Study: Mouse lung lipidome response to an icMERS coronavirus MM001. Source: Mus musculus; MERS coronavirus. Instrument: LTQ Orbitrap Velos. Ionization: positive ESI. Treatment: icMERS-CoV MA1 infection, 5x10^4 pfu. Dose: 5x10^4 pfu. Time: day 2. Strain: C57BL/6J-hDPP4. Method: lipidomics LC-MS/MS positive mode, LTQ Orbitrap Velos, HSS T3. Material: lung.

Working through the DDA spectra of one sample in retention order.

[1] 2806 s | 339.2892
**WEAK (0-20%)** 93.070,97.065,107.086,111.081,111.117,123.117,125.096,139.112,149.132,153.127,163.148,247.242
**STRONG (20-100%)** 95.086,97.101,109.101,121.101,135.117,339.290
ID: Composition C21H39O3+; not identified further.

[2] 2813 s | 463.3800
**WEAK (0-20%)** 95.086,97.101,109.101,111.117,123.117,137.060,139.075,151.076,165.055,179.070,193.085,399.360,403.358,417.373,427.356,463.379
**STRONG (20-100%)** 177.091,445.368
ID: C29H51O4+; most likely C29H50O4 as [M+H]+. No structure assigned.
Structure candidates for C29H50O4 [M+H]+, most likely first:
- CC1=C(C)C(=O)C2(CCC(C)(O)CCCC(C)CCCC(C)CCCC(C)C)OC2(C)C1=O 0.12
- Alpha-Tocospiro A, CC(=O)C1(O)C(C)=C(C)C(=O)C12CCC(C)(CCCC(C)CCCC(C)CCCC(C)C)O2 0.11
- CC1=C(CCC(C)(O)CCCC(C)CCCC(C)CCCC(C)C)C(=O)C2(C)OC2(C)C1=O 0.11
- CC(=O)C12OC(C)(CCCC(C)CCCC(C)CCCC(C)C)CCC1(O)C(=O)C(C)=C2C 0.05
- CC1=C2CCC(C)(CCCC(C)CCCC(C)CCCC(C)C)OC23OC3(C)C(C)(O)C1=O 0.03
- other 0.58

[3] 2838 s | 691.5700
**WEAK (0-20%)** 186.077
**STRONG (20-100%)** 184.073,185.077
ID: Lipid: SM 33:0;O2 (C38H79N2O6P, [M+H]+). Sum composition; the individual chains are not resolved.

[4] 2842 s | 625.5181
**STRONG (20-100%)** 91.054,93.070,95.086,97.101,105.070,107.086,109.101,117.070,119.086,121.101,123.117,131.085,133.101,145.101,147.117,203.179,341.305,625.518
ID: C41H69O4+; most likely C41H70O5 as [M+H-H2O]+. No structure assigned. Likely class: Glycerolipids.

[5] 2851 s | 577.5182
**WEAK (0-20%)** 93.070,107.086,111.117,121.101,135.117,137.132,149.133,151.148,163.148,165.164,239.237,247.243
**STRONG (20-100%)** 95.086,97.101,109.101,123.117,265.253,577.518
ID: Composition C37H69O4+; not identified further. Likely class: Glycerolipids.
